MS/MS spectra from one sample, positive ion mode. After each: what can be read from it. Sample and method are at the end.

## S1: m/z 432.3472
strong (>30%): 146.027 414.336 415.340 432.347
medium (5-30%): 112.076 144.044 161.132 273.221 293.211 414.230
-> C27H46NO3+; most likely C27H45NO3 as [M+H]+. No structure assigned. Likely class: Steroids and steroid derivatives. Estimated probability 0.94. tR 227 s.
Annotated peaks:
- 432.347 C27H46NO3+ (precursor)
- 414.336 C27H44NO2+ loss of H2O
- 293.211 C18H29O3+
- 273.221 C19H29O+
- 161.132 C12H17+
- 144.044 C9H6NO+
- 112.076 C6H10NO+

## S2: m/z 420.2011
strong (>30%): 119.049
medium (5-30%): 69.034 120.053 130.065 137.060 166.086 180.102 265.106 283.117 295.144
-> The ion is C22H30NO7+. Likely class: Benzene and substituted derivatives. Estimated probability 0.99. tR 253 s.
Annotated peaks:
- 283.117 C14H19O6+
- 265.106 C14H17O5+
- 180.102 C10H14NO2+
- 166.086 C9H12NO2+
- 137.060 C8H9O2+
- 119.049 C8H7O+
- 69.034 C4H5O+

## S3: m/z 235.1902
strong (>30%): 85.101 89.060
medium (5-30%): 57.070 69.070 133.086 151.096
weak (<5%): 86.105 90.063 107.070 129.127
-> The ion is C12H27O4+. Likely class: Organooxygen compounds. Estimated probability 1.00. tR 236 s.
Annotated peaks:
- 151.096 C6H15O4+ loss of C6H12
- 133.086 C6H13O3+
- 107.070 C4H11O3+
- 89.060 C4H9O2+
- 85.101 C6H13+
- 69.070 C5H9+
- 57.070 C4H9+

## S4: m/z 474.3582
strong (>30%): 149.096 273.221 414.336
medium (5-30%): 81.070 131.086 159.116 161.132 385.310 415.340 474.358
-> The ion is C29H48NO4+. Likely class: Steroids and steroid derivatives. Estimated probability 1.00. tR 243 s.
Annotated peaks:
- 474.358 C29H48NO4+ (precursor)
- 414.336 C27H44NO2+ loss of C2H4O2
- 385.310 C26H41O2+ loss of C3H7NO2
- 273.221 C19H29O+
- 161.132 C12H17+
- 159.116 C12H15+
- 149.096 C10H13O+
- 131.086 C10H11+
- 81.070 C6H9+

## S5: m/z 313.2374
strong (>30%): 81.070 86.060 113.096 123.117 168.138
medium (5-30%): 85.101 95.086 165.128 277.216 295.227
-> The ion is C18H33O4+. Estimated probability 0.97. tR 248 s.
Ranked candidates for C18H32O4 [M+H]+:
- 0.25 10,12-dioxooctadecanoic acid, CCCCCCC(=O)CC(=O)CCCCCCCCC(=O)O
- 0.75 not listed
Annotated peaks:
- 295.227 C18H31O3+ loss of H2O
- 277.216 C18H29O2+ loss of 2 H2O
- 165.128 C11H17O+
- 123.117 C9H15+
- 113.096 C7H13O+
- 95.086 C7H11+
- 85.101 C6H13+
- 81.070 C6H9+

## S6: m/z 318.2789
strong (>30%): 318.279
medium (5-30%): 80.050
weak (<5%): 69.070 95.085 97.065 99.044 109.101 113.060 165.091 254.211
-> The ion is C21H36NO+. Estimated probability 0.97. tR 260 s.
Ranked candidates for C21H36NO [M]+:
- 0.06 16-pyridin-1-ium-1-ylhexadecanal, O=CCCCCCCCCCCCCCCC[n+]1ccccc1
- 0.05 CC(=O)CCCCCCCCCCCCCC[n+]1ccccc1 (in silico)
- 0.89 not listed
Annotated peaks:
- 318.279 C21H36NO+ (precursor)
- 109.101 C8H13+
- 97.065 C6H9O+
- 95.085 C7H11+
- 80.050 C5H6N+
- 69.070 C5H9+

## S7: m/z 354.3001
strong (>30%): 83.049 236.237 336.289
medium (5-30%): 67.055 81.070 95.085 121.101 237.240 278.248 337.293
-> C21H40NO3+; most likely C21H39NO3 as [M+H]+. No structure assigned. Estimated probability 0.88. tR 258 s.
Annotated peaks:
- 336.289 C21H38NO2+ loss of H2O
- 278.248 C18H32NO+ loss of C3H8O2
- 236.237 C16H30N+
- 121.101 C9H13+
- 95.085 C7H11+
- 83.049 C5H7O+
- 81.070 C6H9+
- 67.055 C5H7+

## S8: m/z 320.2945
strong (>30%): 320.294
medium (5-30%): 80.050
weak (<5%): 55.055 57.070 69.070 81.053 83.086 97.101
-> C21H38NO+; most likely C21H38NO as [M]+. No structure assigned. Likely class: Pyridines and derivatives. Estimated probability 0.85. tR 253 s.
Ranked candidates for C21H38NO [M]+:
- 0.16 16-pyridin-1-ium-1-ylhexadecan-1-ol, OCCCCCCCCCCCCCCCC[n+]1ccccc1
- 0.84 not listed
Annotated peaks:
- 320.294 C21H38NO+ (precursor)
- 83.086 C6H11+
- 80.050 C5H6N+
- 69.070 C5H9+
- 55.055 C4H7+

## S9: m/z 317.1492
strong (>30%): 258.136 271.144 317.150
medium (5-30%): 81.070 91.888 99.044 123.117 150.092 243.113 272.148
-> C17H21N2O4+; most likely C17H20N2O4 as [M+H]+. No structure assigned. Estimated probability 0.81. tR 238 s.
Annotated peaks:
- 317.150 C17H21N2O4+ (precursor)
- 271.144 C16H19N2O2+ loss of CH2O2
- 258.136 C15H18N2O2+•
- 243.113 C14H15N2O2+ loss of C3H6O2
- 150.092 C9H12NO+
- 123.117 C9H15+
- 99.044 C5H7O2+
- 81.070 C6H9+

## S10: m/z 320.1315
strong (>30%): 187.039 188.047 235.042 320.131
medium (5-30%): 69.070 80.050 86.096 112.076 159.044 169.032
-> C17H22NO3S+; most likely C17H21NO3S as [M+H]+. No structure assigned. Estimated probability 0.96. tR 242 s.
Annotated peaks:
- 320.131 C17H22NO3S+ (precursor)
- 235.042 C12H11O3S+ loss of C5H11N
- 188.047 C11H8O3+•
- 187.039 C11H7O3+
- 169.032 C8H9O2S+
- 159.044 C10H7O2+
- 112.076 C6H10NO+
- 86.096 C5H12N+
- 80.050 C5H6N+
- 69.070 C5H9+

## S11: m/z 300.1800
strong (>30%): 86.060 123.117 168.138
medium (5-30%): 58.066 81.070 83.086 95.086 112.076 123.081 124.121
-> The ion is C15H26NO5+. Estimated probability 1.00. tR 228 s.
Annotated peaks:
- 168.138 C10H18NO+
- 123.117 C9H15+
- 123.081 C8H11O+
- 112.076 C6H10NO+
- 95.086 C7H11+
- 86.060 C4H8NO+
- 83.086 C6H11+
- 81.070 C6H9+
- 58.066 C3H8N+

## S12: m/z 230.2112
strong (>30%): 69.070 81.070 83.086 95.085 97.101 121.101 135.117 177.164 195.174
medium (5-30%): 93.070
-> The ion is C13H28NO2+. Likely class: Fatty Acyls. Estimated probability 0.99. tR 233 s.
Annotated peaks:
- 195.174 C13H23O+ loss of H2O + NH3
- 177.164 C13H21+ loss of 2 H2O + NH3
- 135.117 C10H15+ loss of C3H13NO2
- 121.101 C9H13+
- 97.101 C7H13+
- 95.085 C7H11+
- 93.070 C7H9+
- 83.086 C6H11+
- 81.070 C6H9+
- 69.070 C5H9+

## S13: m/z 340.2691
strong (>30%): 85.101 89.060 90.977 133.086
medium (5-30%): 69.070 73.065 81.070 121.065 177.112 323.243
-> C16H38NO6+; most likely C16H34O6 as [M+NH4]+. No structure assigned. Likely class: Organooxygen compounds. Estimated probability 0.95. tR 244 s.
Ranked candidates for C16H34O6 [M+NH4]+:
- 0.30 2-[2-[2-[2-(2-hexoxyethoxy)ethoxy]ethoxy]ethoxy]ethanol, CCCCCCOCCOCCOCCOCCOCCO
- 0.12 CC(C)CCCOCCOCCOCCOCCOCCO
- 0.11 CCC(C)CCOCCOCCOCCOCCOCCO
- 0.47 not listed
Annotated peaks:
- 323.243 C16H35O6+ loss of NH3
- 177.112 C8H17O4+
- 133.086 C6H13O3+
- 121.065 C8H9O+
- 89.060 C4H9O2+
- 85.101 C6H13+
- 81.070 C6H9+
- 73.065 C4H9O+
- 69.070 C5H9+

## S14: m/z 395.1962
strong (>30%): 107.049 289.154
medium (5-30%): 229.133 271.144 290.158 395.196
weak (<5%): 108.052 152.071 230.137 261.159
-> C23H27N2O4+; most likely C23H26N2O4 as [M+H]+. No structure assigned. Estimated probability 0.98. tR 246 s.
Annotated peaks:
- 395.196 C23H27N2O4+ (precursor)
- 289.154 C16H21N2O3+
- 271.144 C16H19N2O2+
- 229.133 C14H17N2O+
- 152.071 C8H10NO2+
- 107.049 C7H7O+

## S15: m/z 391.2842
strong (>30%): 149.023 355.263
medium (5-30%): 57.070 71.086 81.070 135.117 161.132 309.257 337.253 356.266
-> The ion is C24H39O4+. Likely class: Steroids and steroid derivatives. Estimated probability 0.98. tR 229 s.
Annotated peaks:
- 355.263 C24H35O2+ loss of 2 H2O
- 337.253 C24H33O+ loss of 3 H2O
- 309.257 C23H33+ loss of CH6O4
- 161.132 C12H17+
- 149.023 C8H5O3+
- 135.117 C10H15+
- 81.070 C6H9+
- 71.086 C5H11+
- 57.070 C4H9+

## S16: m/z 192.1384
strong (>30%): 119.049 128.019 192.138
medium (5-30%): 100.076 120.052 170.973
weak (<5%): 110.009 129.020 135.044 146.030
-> The ion is C12H18NO+. Likely class: Benzene and substituted derivatives. Estimated probability 1.00. tR 238 s.
Annotated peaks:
- 192.138 C12H18NO+ (precursor)
- 119.049 C8H7O+ loss of C4H11N
- 100.076 C5H10NO+ loss of C7H8

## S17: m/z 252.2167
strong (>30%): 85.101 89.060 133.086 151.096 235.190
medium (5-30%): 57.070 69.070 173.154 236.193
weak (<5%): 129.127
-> C12H30NO4+; most likely C12H26O4 as [M+NH4]+. No structure assigned. Likely class: Organooxygen compounds. Estimated probability 0.98. tR 236 s.
Ranked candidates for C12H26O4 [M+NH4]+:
- 0.43 2-[2-(2-hexoxyethoxy)ethoxy]ethanol, CCCCCCOCCOCCOCCO
- 0.16 2-[2-[2-(4-methylpentoxy)ethoxy]ethoxy]ethanol, CC(C)CCCOCCOCCOCCO
- 0.41 not listed
Annotated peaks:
- 235.190 C12H27O4+ loss of NH3
- 173.154 C10H21O2+ loss of C2H9NO2
- 151.096 C6H15O4+
- 133.086 C6H13O3+
- 129.127 C8H17O+
- 89.060 C4H9O2+
- 85.101 C6H13+
- 69.070 C5H9+
- 57.070 C4H9+

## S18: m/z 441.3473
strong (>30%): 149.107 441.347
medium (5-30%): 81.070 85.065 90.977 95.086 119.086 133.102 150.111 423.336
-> C28H45N2O2+; most likely C28H44N2O2 as [M+H]+. No structure assigned. Likely class: Steroids and steroid derivatives. Estimated probability 0.79. tR 235 s.
Ranked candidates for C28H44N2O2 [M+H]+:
- 0.29 Cc1cnc(CCC(C)(O)C2CCC3C4CCC5CC(O)CCC5(C)C4CCC32C)cn1
- 0.03 Cc1cnc(CCC(C)C2CCC3C4C(O)CC5CC(O)CCC5(C)C4CCC23C)cn1 (in silico)
- 0.68 not listed
Annotated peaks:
- 441.347 C28H45N2O2+ (precursor)
- 423.336 C28H43N2O+ loss of H2O
- 149.107 C9H13N2+
- 133.102 C10H13+
- 119.086 C9H11+
- 95.086 C7H11+
- 85.065 C5H9O+
- 81.070 C6H9+

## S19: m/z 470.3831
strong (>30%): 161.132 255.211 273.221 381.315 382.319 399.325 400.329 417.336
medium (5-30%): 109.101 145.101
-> C27H52NO5+; most likely C27H48O5 as [M+NH4]+. No structure assigned. Likely class: Steroids and steroid derivatives. Estimated probability 0.98. tR 260 s.
Ranked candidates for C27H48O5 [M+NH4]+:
- 0.14 5beta-Bufol, CC(CCCC(C)(O)CO)C1CCC2C3C(O)CC4CC(O)CCC4(C)C3CC(O)C12C
- 0.08 5b-Cholestane-3a,7a,12a,24,25-pentol, CC(CCC(O)C(C)(C)O)C1CCC2C3C(O)CC4CC(O)CCC4(C)C3CC(O)C12C
- 0.05 5b-Cholestane-3a,7a,12a,23R,25-pentol, CC(CC(O)CC(C)(C)O)C1CCC2C3C(O)CC4CC(O)CCC4(C)C3CC(O)C12C
- 0.04 5beta-cholestane-3alpha,7alpha,12alpha,24,26-pentol, CC(CO)C(O)CCC(C)C1CCC2C3C(O)CC4CC(O)CCC4(C)C3CC(O)C12C
- 0.69 not listed
Annotated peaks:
- 417.336 C27H45O3+ loss of 2 H2O + NH3
- 399.325 C27H43O2+ loss of H9NO3
- 381.315 C27H41O+ loss of H11NO4
- 255.211 C19H27+
- 161.132 C12H17+
- 145.101 C11H13+
- 109.101 C8H13+

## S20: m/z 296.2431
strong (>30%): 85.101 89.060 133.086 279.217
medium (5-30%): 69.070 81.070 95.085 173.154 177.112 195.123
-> C14H34NO5+; most likely C14H30O5 as [M+NH4]+. No structure assigned. Likely class: Organooxygen compounds. Estimated probability 0.97. tR 240 s.
Ranked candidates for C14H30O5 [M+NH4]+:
- 0.12 2-[2-[2-[2-(4-methylpentoxy)ethoxy]ethoxy]ethoxy]ethanol, CC(C)CCCOCCOCCOCCOCCO
- 0.05 2-[2-[2-[2-(3-methylpentoxy)ethoxy]ethoxy]ethoxy]ethanol, CCC(C)CCOCCOCCOCCOCCO
- 0.04 2-[2-[2-(2-hexoxyethoxy)ethoxy]ethoxy]ethanol, CCCCCCOCCOCCOCCOCCO (in silico)
- 0.79 not listed
Annotated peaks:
- 279.217 C14H31O5+ loss of NH3
- 195.123 C8H19O5+
- 133.086 C6H13O3+
- 95.085 C7H11+
- 89.060 C4H9O2+
- 85.101 C6H13+
- 81.070 C6H9+
- 69.070 C5H9+

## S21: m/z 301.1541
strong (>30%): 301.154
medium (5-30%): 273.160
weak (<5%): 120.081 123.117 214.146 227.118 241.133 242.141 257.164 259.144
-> The ion is C17H21N2O3+. May be an in-source fragment. Estimated probability 0.94. tR 232 s.
Annotated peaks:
- 301.154 C17H21N2O3+ (precursor)
- 273.160 C16H21N2O2+ loss of CO
- 259.144 C15H19N2O2+ loss of C2H2O
- 257.164 C16H21N2O+ loss of CO2
- 242.141 C15H18N2O+•
- 241.133 C15H17N2O+ loss of C2H4O2
- 227.118 C14H15N2O+ loss of C3H6O2
- 214.146 C14H18N2+•
- 123.117 C9H15+
- 120.081 C8H10N+

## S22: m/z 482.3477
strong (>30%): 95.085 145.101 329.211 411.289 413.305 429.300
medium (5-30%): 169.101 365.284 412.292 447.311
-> C27H48NO6+; most likely C27H44O6 as [M+NH4]+. No structure assigned. Likely class: Steroids and steroid derivatives. Estimated probability 0.98. tR 254 s.
Annotated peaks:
- 447.311 C27H43O5+ loss of H2O + NH3
- 429.300 C27H41O4+ loss of 2 H2O + NH3
- 411.289 C27H39O3+ loss of H9NO3
- 365.284 C26H37O+
- 169.101 C13H13+
- 145.101 C11H13+
- 95.085 C7H11+

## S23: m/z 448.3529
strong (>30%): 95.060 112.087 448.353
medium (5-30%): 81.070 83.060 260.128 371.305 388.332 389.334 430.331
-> The ion is C26H46N3O3+. Estimated probability 0.94. tR 231 s.
Annotated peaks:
- 448.353 C26H46N3O3+ (precursor)
- 388.332 C24H42N3O+ loss of C2H4O2
- 371.305 C24H39N2O+ loss of C2H7NO2
- 112.087 C5H10N3+
- 95.060 C5H7N2+
- 83.060 C4H7N2+
- 81.070 C6H9+

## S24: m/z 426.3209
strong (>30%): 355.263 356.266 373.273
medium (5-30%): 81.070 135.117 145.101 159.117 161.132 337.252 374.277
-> Putatively cholic acid (C24H40O5, [M+NH4]+): CC(CCC(=O)O)C1CCC2C3C(O)CC4CC(O)CCC4(C)C3CC(O)C12C. tR 230 s.
Annotated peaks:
- 373.273 C24H37O3+ loss of 2 H2O + NH3
- 355.263 C24H35O2+ loss of H9NO3
- 337.252 C24H33O+ loss of H11NO4
- 161.132 C12H17+
- 159.117 C12H15+
- 145.101 C11H13+
- 135.117 C10H15+
- 81.070 C6H9+

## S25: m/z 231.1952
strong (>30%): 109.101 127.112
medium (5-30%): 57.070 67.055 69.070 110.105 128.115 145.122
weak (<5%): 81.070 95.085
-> C13H27O3+; most likely C13H26O3 as [M+H]+. No structure assigned. Likely class: Fatty Acyls. Estimated probability 0.97. tR 243 s.
Annotated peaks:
- 145.122 C8H17O2+ loss of C5H10O
- 127.112 C8H15O+
- 109.101 C8H13+
- 81.070 C6H9+
- 69.070 C5H9+
- 67.055 C5H7+
- 57.070 C4H9+

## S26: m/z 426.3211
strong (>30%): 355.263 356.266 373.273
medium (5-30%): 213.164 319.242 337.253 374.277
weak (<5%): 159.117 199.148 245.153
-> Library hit: cholic acid; C24H40O5; [M+NH4]+; CC(CCC(=O)O)C1CCC2C3C(O)CC4CC(O)CCC4(C)C3CC(O)C12C. tR 256 s.
Annotated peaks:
- 373.273 C24H37O3+ loss of 2 H2O + NH3
- 355.263 C24H35O2+ loss of H9NO3
- 337.253 C24H33O+ loss of H11NO4
- 213.164 C16H21+
- 199.148 C15H19+
- 159.117 C12H15+

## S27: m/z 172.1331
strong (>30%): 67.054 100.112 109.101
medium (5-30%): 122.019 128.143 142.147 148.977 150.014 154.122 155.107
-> The ion is C9H18NO2+. Estimated probability 1.00. tR 230 s.
Annotated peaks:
- 155.107 C9H15O2+ loss of NH3
- 154.122 C9H16NO+ loss of H2O
- 109.101 C8H13+ loss of CH5NO2
- 67.054 C5H7+

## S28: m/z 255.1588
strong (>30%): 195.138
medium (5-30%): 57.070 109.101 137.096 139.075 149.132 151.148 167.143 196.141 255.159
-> The ion is C14H23O4+. Estimated probability 0.99. tR 253 s.
Annotated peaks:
- 255.159 C14H23O4+ (precursor)
- 195.138 C12H19O2+ loss of C2H4O2
- 167.143 C11H19O+ loss of C3H4O3
- 151.148 C11H19+
- 149.132 C11H17+
- 139.075 C8H11O2+
- 137.096 C9H13O+
- 109.101 C8H13+
- 57.070 C4H9+

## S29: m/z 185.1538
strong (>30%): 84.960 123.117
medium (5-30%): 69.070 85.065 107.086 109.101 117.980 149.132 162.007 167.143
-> C11H21O2+; most likely C11H20O2 as [M+H]+. No structure assigned. Estimated probability 0.91. tR 230 s.
Annotated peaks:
- 167.143 C11H19O+ loss of H2O
- 149.132 C11H17+ loss of 2 H2O
- 123.117 C9H15+ loss of C2H6O2
- 109.101 C8H13+ loss of C3H8O2
- 107.086 C8H11+ loss of C3H10O2
- 85.065 C5H9O+
- 69.070 C5H9+

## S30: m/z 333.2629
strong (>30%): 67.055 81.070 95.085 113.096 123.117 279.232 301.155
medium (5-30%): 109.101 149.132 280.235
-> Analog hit: FA 18:1;O2 | [M+H]+ | delta +18.0106 | +H2O. That gives C18H37O5+. The link is tentative. tR 237 s.
Annotated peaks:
- 279.232 C18H31O2+ loss of 3 H2O
- 149.132 C11H17+
- 123.117 C9H15+
- 113.096 C7H13O+
- 109.101 C8H13+
- 95.085 C7H11+
- 81.070 C6H9+
- 67.055 C5H7+

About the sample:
Organism or sample type: Homo sapiens
Instrument: Q Exactive
This injection: method: positive mode, Q Exactive; clinical group: schizophrenia; material: stool
Data set: Schizophrenia and aging study
Repository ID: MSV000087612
